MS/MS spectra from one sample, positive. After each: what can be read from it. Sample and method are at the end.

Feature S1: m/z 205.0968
115.053	18	C9H7+ (loss of C2H6N2O2)
118.064	100	C8H8N+ (loss of C3H5NO2)
130.065	16	C9H8N+ indolylmethyl (quinolinium)
132.081	25	C9H10N+ (loss of C2H3NO2)
142.064	24	C10H8N+ (loss of CH5NO2)
143.072	43	C10H9N+•
144.080	38	C10H10N+ (loss of CH3NO2)
146.059	87	C9H8NO+ (loss of C2H5NO)
170.059	18	C11H8NO+ (loss of H2O + NH3)
188.070	16	C11H10NO2+ (loss of NH3)
Call: Tryptophan, C11H12N2O2, [M+H]+, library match (level 2). SMILES NC(Cc1c[nH]c2ccccc12)C(=O)O. RT = 0.9 min

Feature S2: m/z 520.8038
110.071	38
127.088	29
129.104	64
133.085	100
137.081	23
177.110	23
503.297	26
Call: No annotation. RT = 3.2 min

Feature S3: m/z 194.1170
91.053	15
99.003	5
107.049	60	C7H7O+ (loss of C4H9NO)
119.047	13
135.043	100	C8H7O2+ (loss of C3H9N)
136.046	6
194.117	7	C11H16NO2+ precursor
Call: The ion is C11H16NO2+. Confidence 1.00. RT = 4.8 min

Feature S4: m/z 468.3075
104.106	37	C5H14NO+
124.999	8	C2H6O4P+
177.086	4
179.106	4	C11H15O2+
184.073	100	C5H15NO4P+
185.077	7
285.238	9
286.250	5
450.297	9	C22H45NO6P+ (loss of H2O)
468.303	12	C22H47NO7P+ precursor
Call: LPC 14:0, C22H46NO7P, [M+H]+; lysophosphatidylcholine by its class-specific fragments. RT = 5.9 min

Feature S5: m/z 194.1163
77.040	5
107.048	42	C7H7O+ (loss of C4H9NO)
135.043	100	C8H7O2+ (loss of C3H9N)
141.030	5
194.119	12	C11H16NO2+ precursor
Call: The ion is C11H16NO2+. Confidence 1.00. RT = 6.0 min

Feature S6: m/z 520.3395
86.096	6	C5H12N+
104.106	26	C5H14NO+
124.998	7
184.073	100	C5H15NO4P+
185.076	6
520.340	13	C26H51NO7P+ precursor
Call: Fragments are those of a lysophosphatidylcholine. Mass fits LPC 18:2, C26H50NO7P, as [M+H]+. RT = 6.3 min

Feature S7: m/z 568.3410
86.096	5	C5H12N+
104.107	26	C5H14NO+
125.000	6	C2H6O4P+
184.073	100	C5H15NO4P+
185.076	6
507.247	7
550.331	6
568.340	16	C30H51NO7P+ precursor
Call: Lipid: LPC 22:6 (C30H50NO7P, [M+H]+). RT = 6.3 min

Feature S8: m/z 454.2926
155.010	7	C3H8O5P+
282.279	16	C18H36NO+
283.283	4
313.273	100	C19H37O3+
314.277	22
Call: LPE 16:0, C21H44NO7P, [M+H]+; lysophosphatidylethanolamine by its class-specific fragments. Branching and the place of the chain on the backbone are not determined. RT = 6.4 min

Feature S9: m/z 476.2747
120.964	9
195.001	12
313.274	49
314.278	12
353.265	5	C19H38NaO4+
415.221	14	C19H37NaO6P+ (loss of C2H7NO)
433.233	100	C19H39NaO7P+ (loss of C2H5N)
434.237	18
435.239	4
476.273	7	C21H44NNaO7P+ precursor
Call: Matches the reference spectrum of LPE 16:0: C21H44NO7P, ion [M+Na]+. RT = 6.4 min

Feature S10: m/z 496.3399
86.096	5	C5H12N+
104.106	22	C5H14NO+
124.999	6	C2H6O4P+
184.073	100	C5H15NO4P+
185.076	6
313.273	5	C19H37O3+
478.329	5	C24H49NO6P+ (loss of H2O)
496.339	16	C24H51NO7P+ precursor
Call: Fragments are those of a lysophosphatidylcholine. Mass fits LPC 16:0, C24H50NO7P, as [M+H]+. The spectrum gives chain length, not branching or attachment site. RT = 6.4 min

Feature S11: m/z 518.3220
104.107	28	C5H14NO+
146.981	18	C2H5NaO4P+
313.274	19
314.277	4
459.248	100	C21H41NaO7P+ (loss of C3H9N)
460.250	25
461.252	4
518.319	14	C24H50NNaO7P+ precursor
Call: Tentative: LPC 16:0 (C24H50NO7P, [M+Na]+). RT = 6.4 min

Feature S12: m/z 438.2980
155.010	5	C3H8O5P+
266.284	100	C18H36N+
267.287	20
284.295	26	C18H38NO+
285.298	5
364.261	6	C18H39NO4P+ (loss of C3H6O2)
420.287	6	C21H43NO5P+ (loss of H2O)
438.298	7	C21H45NO6P+ precursor
Call: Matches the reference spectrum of LPE O-16:1: C21H44NO6P, ion [M+H]+. The chain is known only by its carbons and double bonds. RT = 6.6 min

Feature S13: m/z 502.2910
104.106	17
195.004	12
339.288	26	C21H39O3+
379.288	5
441.236	16	C21H39NaO6P+ (loss of C2H7NO)
445.268	67
446.279	10
459.248	100	C21H41NaO7P+ (loss of C2H5N)
460.256	23
461.251	5
Call: C23H46NO7P, [M+Na]+: LPE 18:1 or an isomer (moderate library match). Compound class: lysophosphatidylethanolamine. RT = 6.6 min

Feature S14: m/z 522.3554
86.097	6	C5H12N+
104.106	24	C5H14NO+
124.999	6	C2H6O4P+
184.073	100	C5H15NO4P+
185.076	6
339.289	5	C21H39O3+
504.345	4	C26H51NO6P+ (loss of H2O)
522.354	11	C26H53NO7P+ precursor
Call: [M+H]+ of LPC 18:1, C26H52NO7P (rule-based lipid annotation). RT = 6.6 min

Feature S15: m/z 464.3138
98.983	5	H4O4P+
155.010	5	C3H8O5P+
292.300	100	C20H38N+
293.304	23
310.310	27	C20H40NO+
311.313	6
390.277	9	C20H41NO4P+ (loss of C3H6O2)
446.303	8
464.314	8	C23H47NO6P+ precursor
Call: C23H47NO6P+; most likely C23H46NO6P as [M+H]+. No structure assigned. Likely class: Glycerophospholipids. Confidence 0.99. RT = 6.7 min.
Candidates for C23H46NO6P [M+H]+, with the chance of each: 0.14 CCCCCC=CCC=CCCCCCCCCNCCOP(=O)(O)OCC(O)CO (in silico); 0.86 none of these

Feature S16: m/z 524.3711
104.107	23	C5H14NO+
124.999	5	C2H6O4P+
184.073	100	C5H15NO4P+
185.076	6
341.305	11	C21H41O3+
506.361	6	C26H53NO6P+ (loss of H2O)
524.371	20	C26H55NO7P+ precursor
Call: Lipid: LPC 18:0 (C26H54NO7P, [M+H]+). RT = 7.0 min

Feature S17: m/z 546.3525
104.107	25	C5H14NO+
146.981	12	C2H5NaO4P+
341.305	14	C21H41O3+
342.308	4
461.263	4
487.280	100	C23H45NaO7P+ (loss of C3H9N)
488.283	23
546.353	17	C26H54NNaO7P+ precursor
Call: LPC 18:0, C26H54NO7P, [M+Na]+ (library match). RT = 7.0 min

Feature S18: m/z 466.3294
155.010	6	C3H8O5P+
294.315	100	C20H40N+
295.319	23
312.327	22
313.328	4
392.292	5	C20H43NO4P+ (loss of C3H6O2)
448.318	4	C23H47NO5P+ (loss of H2O)
466.327	8	C23H49NO6P+ precursor
Call: C23H49NO6P+; most likely C23H48NO6P as [M+H]+. No structure assigned. Likely class: Glycerophospholipids. Confidence 0.98. RT = 7.2 min.
Candidates for C23H48NO6P [M+H]+, with the chance of each: 0.09 CCCCCCCCC=CCCCCCCCCNCCOP(=O)(O)OCC(O)CO (in silico); 0.91 none of these

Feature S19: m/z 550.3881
104.107	35	C5H14NO+
184.073	100	C5H15NO4P+
185.079	7
207.998	7
341.305	12	C21H41O3+
367.322	8
461.262	22
532.363	5
548.294	7
550.388	26	C28H57NO7P+ precursor
Call: LPC 20:1, C28H56NO7P, [M+H]+; lysophosphatidylcholine by its class-specific fragments. RT = 7.2 min

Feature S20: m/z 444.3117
95.086	5	C7H11+
119.048	9	C8H7O+
123.044	10	C7H7O2+
136.075	100	C8H10NO+
137.078	10
147.043	12	C9H7O2+
165.054	78	C9H9O3+
166.058	9
182.081	53	C9H12NO3+
183.083	7
Call: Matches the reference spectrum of FA 18:2 amide of tyrosine: C27H41NO4, ion [M+H]+. RT = 7.3 min

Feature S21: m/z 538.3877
86.096	4	C5H12N+
104.106	32
124.998	5
184.073	100	C5H15NO4P+
185.075	7
209.080	6	C11H13O4+
355.319	9	C22H43O3+
536.410	14
538.386	22	C27H57NO7P+ precursor
Call: Level 3: LPC 19:0 | C27H56NO7P | [M+H]+. Branching and the place of the chain on the backbone are not determined. RT = 7.4 min

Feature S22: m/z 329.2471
93.070	60	C7H9+
105.069	62	C8H9+
117.070	60	C9H9+
119.085	98	C9H11+
121.101	55	C9H13+
131.084	100	C10H11+
133.101	67	C10H13+
145.101	91	C11H13+
147.116	71	C11H15+
329.247	66	C22H33O2+ precursor
Call: FA 22:6, C22H32O2, [M+H]+ (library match). (fatty acid). RT = 7.9 min

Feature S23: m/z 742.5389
181.083	7
184.072	20	C5H15NO4P+
263.237	6
337.276	5
599.507	14
600.506	6
601.518	100	C39H69O4+
602.524	48
603.524	19
703.464	6
Call: The ion is C41H77NO8P+. Likely class: Glycerophospholipids. Confidence 0.98. RT = 8.4 min

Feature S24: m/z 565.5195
95.086	22	C7H11+
97.101	22	C7H13+
121.101	27	C9H13+
135.116	28	C10H15+
139.111	21	C9H15O+
149.132	39	C11H17+
163.147	24	C12H19+
247.242	53	C18H31+
248.245	21
265.252	100	C18H33O+
Call: The ion is C36H69O4+. Likely class: Fatty Acyls. Confidence 1.00. RT = 8.5 min

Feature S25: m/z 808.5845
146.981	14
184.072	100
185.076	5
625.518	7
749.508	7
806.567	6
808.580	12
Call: Not annotated. RT = 8.8 min

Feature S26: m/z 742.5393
184.073	16	C5H15NO4P+
200.951	12
265.252	5	C18H33O+
306.281	5
336.928	5
507.420	5
599.504	6
601.518	100	C39H69O4+
602.521	30
603.526	9
Call: The ion is C41H77NO8P+. Confidence 0.99. RT = 8.9 min

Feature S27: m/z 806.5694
146.981	17
184.073	100	C5H15NO4P+
185.076	5
621.485	8
625.519	5
745.478	5
749.509	6	C43H74O8P+ (loss of C3H7N)
804.549	10
806.568	9	C46H81NO8P+ precursor
Call: C46H81NO8P+; most likely C46H80NO8P as [M+H]+. No structure assigned. Likely class: Glycerophospholipids. Confidence 0.94. RT = 8.9 min

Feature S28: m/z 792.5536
184.073	29	C5H15NO4P+
341.306	7
354.279	5	C24H36NO+
651.534	100	C43H71O4+
652.539	46
653.543	15
Call: The ion is C45H79NO8P+. Likely class: Glycerophospholipids. Confidence 1.00. RT = 9.1 min

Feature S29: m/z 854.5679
146.981	54	C2H5NaO4P+
184.074	27
226.949	26
378.914	15
671.504	79	C45H67O4+
672.504	41
673.503	20
795.493	73	C45H73NaO8P+ (loss of C3H9N)
796.494	35
854.567	100	C48H82NNaO8P+ precursor
Call: C48H82NNaO8P+; most likely C48H82NO8P as [M+Na]+. No structure assigned. Confidence 0.92. RT = 9.2 min

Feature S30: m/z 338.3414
83.085	79	C6H11+
95.085	62	C7H11+
97.101	87	C7H13+
100.075	51	C5H10NO+
114.091	53	C6H12NO+
121.100	69	C9H13+
135.116	100	C10H15+
149.131	70	C11H17+
303.303	53	C22H39+ (loss of H2O + NH3)
338.340	75	C22H44NO+ precursor
Call: The ion is C22H44NO+. Likely class: Fatty Acyls. Confidence 1.00. RT = 9.2 min

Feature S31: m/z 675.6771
95.084	5
97.101	5	C7H13+
135.117	5	C10H15+
163.148	5	C12H19+
200.952	4
303.305	18	C22H39+
321.315	27	C22H41O+
322.319	7
338.342	100	C22H44NO+
339.345	23
Call: The ion is C44H87N2O2+. Confidence 1.00. RT = 9.2 min

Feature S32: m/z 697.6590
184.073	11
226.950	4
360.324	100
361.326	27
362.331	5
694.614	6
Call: The ion is C44H86N2NaO2+. Confidence 0.99. RT = 9.2 min

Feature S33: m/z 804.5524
86.096	6	C5H12N+
146.981	29	C2H5NaO4P+
184.073	100
599.508	9
621.485	47
622.488	21
625.515	6
745.479	30
746.486	16	C41H72NaO8P+•
804.550	42	C44H80NNaO8P+ precursor
Call: The ion is C44H80NNaO8P+. Likely class: Glycerophospholipids. Confidence 0.98. RT = 9.4 min

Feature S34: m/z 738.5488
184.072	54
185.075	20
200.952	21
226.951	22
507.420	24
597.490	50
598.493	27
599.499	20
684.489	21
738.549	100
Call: Not annotated. RT = 9.7 min

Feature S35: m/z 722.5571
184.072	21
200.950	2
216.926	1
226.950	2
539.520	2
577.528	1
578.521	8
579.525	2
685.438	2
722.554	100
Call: Not annotated. RT = 9.8 min

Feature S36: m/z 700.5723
90.975	10
158.962	14
164.918	12
184.072	59
200.952	15
226.952	100
264.268	37	C18H34N+
265.272	13
362.926	10
430.912	8
Call: Fragments are those of a hexosylceramide. Mass fits HexCer 18:1;O2/16:0, C40H77NO8, as [M+H]+. RT = 9.9 min

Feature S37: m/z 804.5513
146.981	19
184.073	100	C5H15NO4P+
200.951	6
226.952	8
621.485	36
622.491	14
625.522	6
745.480	19	C43H70O8P+ (loss of C3H9N)
746.483	10
804.551	30	C46H79NO8P+ precursor
Call: [M+H]+ of PC 38:7, C46H78NO8P. Confidence 0.92. RT = 9.9 min

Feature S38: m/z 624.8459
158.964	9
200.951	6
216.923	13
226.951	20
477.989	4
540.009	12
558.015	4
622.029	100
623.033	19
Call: No confident match or formula. RT = 10.4 min

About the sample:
Sample origin: Mus musculus
MS platform: maXis
Preparation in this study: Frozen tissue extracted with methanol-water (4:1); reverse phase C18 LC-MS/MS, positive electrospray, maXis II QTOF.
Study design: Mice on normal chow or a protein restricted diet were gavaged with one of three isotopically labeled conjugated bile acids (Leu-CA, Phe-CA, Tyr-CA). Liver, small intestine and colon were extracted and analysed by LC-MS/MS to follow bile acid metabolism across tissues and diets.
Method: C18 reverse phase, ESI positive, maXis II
Sex: male
Medium: protein restricted
Treatment: gavage of labeled Tyr-CA
Material: small intestine
Extract: methanol-water (4:1)
Latitude and longitude as deposited: 32.88 N, 117.23 W
Title: Isotopically Labeled Bile Acid Gavage Experiment
Tags: bile acids, stable isotope labeling
